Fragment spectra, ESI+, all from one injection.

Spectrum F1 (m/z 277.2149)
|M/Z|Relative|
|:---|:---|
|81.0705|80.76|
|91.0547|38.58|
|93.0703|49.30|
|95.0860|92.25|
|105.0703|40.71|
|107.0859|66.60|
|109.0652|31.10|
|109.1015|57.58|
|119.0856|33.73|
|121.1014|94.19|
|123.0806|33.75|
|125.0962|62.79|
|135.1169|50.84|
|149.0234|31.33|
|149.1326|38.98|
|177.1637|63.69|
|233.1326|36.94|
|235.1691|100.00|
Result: Composition C18H29O2+; not identified further. Confidence 1.00. Retention time: 4.5 min.
Peaks: m/z 81.0705 C6H9+ (loss of C12H20O2); m/z 91.0547 C7H7+ (loss of C11H22O2); m/z 93.0703 C7H9+ (loss of C11H20O2); m/z 95.0860 C7H11+ (loss of C11H18O2); m/z 105.0703 C8H9+ (loss of C10H20O2); m/z 107.0859 C8H11+ (loss of C10H18O2); m/z 109.0652 C7H9O+ (loss of C11H20O); m/z 109.1015 C8H13+ (loss of C10H16O2); m/z 119.0856 C9H11+ (loss of C9H18O2); m/z 121.1014 C9H13+ (loss of C9H16O2); m/z 135.1169 C10H15+ (loss of C8H14O2); m/z 149.1326 C11H17+ (loss of C7H12O2); m/z 177.1637 C13H21+ (loss of C5H8O2); m/z 235.1691 C15H23O2+ (loss of C3H6)

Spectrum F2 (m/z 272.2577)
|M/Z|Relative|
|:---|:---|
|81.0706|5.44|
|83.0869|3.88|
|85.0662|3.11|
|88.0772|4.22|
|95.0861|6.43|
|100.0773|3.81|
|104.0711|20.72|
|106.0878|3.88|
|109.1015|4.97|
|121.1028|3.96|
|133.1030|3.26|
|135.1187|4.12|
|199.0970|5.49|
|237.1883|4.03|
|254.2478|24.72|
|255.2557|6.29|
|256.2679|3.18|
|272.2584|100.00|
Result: Composition C16H34NO2+; not identified further. Confidence 0.99. Retention time: 4.5 min.
Peaks: m/z 81.0706 C6H9+ (loss of C10H25NO2); m/z 95.0861 C7H11+ (loss of C9H23NO2); m/z 104.0711 C4H10NO2+ (loss of C12H24); m/z 109.1015 C8H13+ (loss of C8H21NO2); m/z 254.2478 C16H32NO+ (loss of H2O); m/z 272.2584 C16H34NO2+ precursor

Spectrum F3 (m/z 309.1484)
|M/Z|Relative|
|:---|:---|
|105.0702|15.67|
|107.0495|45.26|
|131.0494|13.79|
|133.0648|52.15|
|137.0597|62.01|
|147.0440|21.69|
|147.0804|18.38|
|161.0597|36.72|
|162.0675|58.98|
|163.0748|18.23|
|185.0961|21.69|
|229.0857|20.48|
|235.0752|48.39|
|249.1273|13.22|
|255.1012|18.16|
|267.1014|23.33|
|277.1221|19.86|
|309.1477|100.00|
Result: Composition C20H21O3+; not identified further. Confidence 0.98. Retention time: 4.5 min.
Peaks: m/z 105.0702 C8H9+; m/z 107.0495 C7H7O+; m/z 131.0494 C9H7O+ (loss of C11H14O2); m/z 133.0648 C9H9O+ (loss of C11H12O2); m/z 137.0597 C8H9O2+ (loss of C12H12O); m/z 147.0440 C9H7O2+ (loss of C11H14O); m/z 147.0804 C10H11O+ (loss of C10H10O2); m/z 161.0597 C10H9O2+ (loss of C10H12O); m/z 162.0675 C10H10O2+•; m/z 163.0748 C10H11O2+ (loss of C10H10O); m/z 185.0961 C13H13O+ (loss of C7H8O2); m/z 229.0857 C14H13O3+ (loss of C6H8); m/z 235.0752 C16H11O2+ (loss of C4H10O); m/z 249.1273 C18H17O+ (loss of C2H4O2); m/z 255.1012 C16H15O3+ (loss of C4H6); m/z 267.1014 C17H15O3+ (loss of C3H6); m/z 277.1221 C19H17O2+ (loss of CH4O); m/z 309.1477 C20H21O3+ precursor

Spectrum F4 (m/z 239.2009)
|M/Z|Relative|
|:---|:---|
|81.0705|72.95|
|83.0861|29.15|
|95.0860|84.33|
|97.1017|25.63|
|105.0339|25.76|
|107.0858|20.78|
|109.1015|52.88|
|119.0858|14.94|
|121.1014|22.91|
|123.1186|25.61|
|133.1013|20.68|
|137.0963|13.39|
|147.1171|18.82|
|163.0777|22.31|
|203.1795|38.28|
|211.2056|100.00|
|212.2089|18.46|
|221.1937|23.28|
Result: Composition C15H27O2+; not identified further. Confidence 1.00. Retention time: 4.6 min.
Peaks: m/z 81.0705 C6H9+ (loss of C9H18O2); m/z 83.0861 C6H11+ (loss of C9H16O2); m/z 95.0860 C7H11+ (loss of C8H16O2); m/z 97.1017 C7H13+ (loss of C8H14O2); m/z 107.0858 C8H11+ (loss of C7H16O2); m/z 109.1015 C8H13+ (loss of C7H14O2); m/z 119.0858 C9H11+ (loss of C6H16O2); m/z 121.1014 C9H13+ (loss of C6H14O2); m/z 137.0963 C9H13O+ (loss of C6H14O); m/z 203.1795 C15H23+ (loss of 2 H2O); m/z 211.2056 C14H27O+ (loss of CO)

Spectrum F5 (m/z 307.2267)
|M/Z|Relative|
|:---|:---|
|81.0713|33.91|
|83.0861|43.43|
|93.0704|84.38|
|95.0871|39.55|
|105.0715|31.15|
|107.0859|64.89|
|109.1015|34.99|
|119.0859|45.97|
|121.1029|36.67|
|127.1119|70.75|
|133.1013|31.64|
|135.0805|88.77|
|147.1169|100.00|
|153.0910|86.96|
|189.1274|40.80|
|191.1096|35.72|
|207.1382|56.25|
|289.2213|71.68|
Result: Likely formula C19H30O3 ([M+H]+, ion C19H31O3+). Confidence 0.80. Retention time: 4.7 min.
Peaks: m/z 83.0861 C6H11+; m/z 93.0704 C7H9+; m/z 107.0859 C8H11+; m/z 109.1015 C8H13+ (loss of C11H18O3); m/z 119.0859 C9H11+ (loss of C10H20O3); m/z 127.1119 C8H15O+ (loss of C11H16O2); m/z 133.1013 C10H13+ (loss of C9H18O3); m/z 147.1169 C11H15+ (loss of C8H16O3); m/z 153.0910 C9H13O2+ (loss of C10H18O); m/z 189.1274 C13H17O+ (loss of C6H14O2); m/z 207.1382 C13H19O2+ (loss of C6H12O)

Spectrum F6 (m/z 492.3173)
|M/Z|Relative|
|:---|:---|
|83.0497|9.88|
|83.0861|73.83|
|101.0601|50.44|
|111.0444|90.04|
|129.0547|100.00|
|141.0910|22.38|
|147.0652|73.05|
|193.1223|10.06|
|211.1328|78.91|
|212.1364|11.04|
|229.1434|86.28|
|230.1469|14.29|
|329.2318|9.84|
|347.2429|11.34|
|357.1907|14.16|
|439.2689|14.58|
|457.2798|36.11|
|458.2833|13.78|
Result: Likely formula C24H42O9 ([M+NH4]+, ion C24H46NO9+). Confidence 0.98. Retention time: 4.7 min.
Possible structures for C24H42O9 [M+NH4]+ (probability): O=C(O)CCCCC(=O)OCCCCCCOC(=O)CCCCC(=O)OCCCCCCO (in silico) (0.15); something else (0.85)
Peaks: m/z 83.0497 C5H7O+; m/z 83.0861 C6H11+; m/z 101.0601 C5H9O2+; m/z 111.0444 C6H7O2+; m/z 129.0547 C6H9O3+; m/z 141.0910 C8H13O2+; m/z 147.0652 C6H11O4+; m/z 193.1223 C12H17O2+; m/z 211.1328 C12H19O3+; m/z 229.1434 C12H21O4+; m/z 329.2318 C18H33O5+ (loss of C6H13NO4); m/z 347.2429 C18H35O6+ (loss of C6H11NO3); m/z 439.2689 C24H39O7+ (loss of 2 H2O + NH3); m/z 457.2798 C24H41O8+ (loss of H2O + NH3)

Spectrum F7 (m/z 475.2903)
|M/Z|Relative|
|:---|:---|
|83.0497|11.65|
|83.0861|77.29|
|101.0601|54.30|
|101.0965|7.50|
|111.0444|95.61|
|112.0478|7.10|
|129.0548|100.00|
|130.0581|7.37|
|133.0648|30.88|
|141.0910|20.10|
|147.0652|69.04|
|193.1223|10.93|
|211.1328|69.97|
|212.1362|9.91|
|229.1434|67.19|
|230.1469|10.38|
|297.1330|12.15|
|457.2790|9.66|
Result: Likely formula C24H42O9 ([M+H]+, ion C24H43O9+). Confidence 0.94. Retention time: 4.7 min.
Possible structures for C24H42O9 [M+H]+ (probability): O=C(O)CCCCC(=O)OCCCCCCOC(=O)CCCCC(=O)OCCCCCCO (in silico) (0.12); something else (0.88)
Peaks: m/z 83.0497 C5H7O+; m/z 83.0861 C6H11+; m/z 101.0601 C5H9O2+; m/z 101.0965 C6H13O+; m/z 111.0444 C6H7O2+; m/z 129.0548 C6H9O3+; m/z 133.0648 C9H9O+; m/z 141.0910 C8H13O2+; m/z 147.0652 C6H11O4+; m/z 193.1223 C12H17O2+; m/z 211.1328 C12H19O3+; m/z 229.1434 C12H21O4+; m/z 457.2790 C24H41O8+ (loss of H2O)

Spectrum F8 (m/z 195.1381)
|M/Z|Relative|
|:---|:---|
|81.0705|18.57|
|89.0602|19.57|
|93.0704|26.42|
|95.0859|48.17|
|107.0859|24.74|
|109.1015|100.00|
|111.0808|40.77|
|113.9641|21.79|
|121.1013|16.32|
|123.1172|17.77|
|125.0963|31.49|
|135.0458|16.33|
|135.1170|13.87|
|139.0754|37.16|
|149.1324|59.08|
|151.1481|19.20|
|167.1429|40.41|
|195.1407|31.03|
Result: Likely formula C12H18O2 ([M+H]+, ion C12H19O2+). Confidence 0.88. Retention time: 4.7 min.
Peaks: m/z 81.0705 C6H9+ (loss of C6H10O2); m/z 93.0704 C7H9+ (loss of C5H10O2); m/z 95.0859 C7H11+ (loss of C5H8O2); m/z 107.0859 C8H11+ (loss of C4H8O2); m/z 109.1015 C8H13+ (loss of C4H6O2); m/z 111.0808 C7H11O+ (loss of C5H8O); m/z 121.1013 C9H13+ (loss of C3H6O2); m/z 123.1172 C9H15+ (loss of C3H4O2); m/z 135.1170 C10H15+ (loss of C2H4O2); m/z 139.0754 C8H11O2+ (loss of C4H8); m/z 149.1324 C11H17+ (loss of CH2O2); m/z 151.1481 C11H19+ (loss of CO2); m/z 167.1429 C11H19O+ (loss of CO)

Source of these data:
Source given for the study: environmental samples
MS platform: Q Exactive
Preparation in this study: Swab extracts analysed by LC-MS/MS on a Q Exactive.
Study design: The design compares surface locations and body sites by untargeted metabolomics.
Area: Driver
Material: car surface swab
Data set: MS Human habitat Group 3
Repository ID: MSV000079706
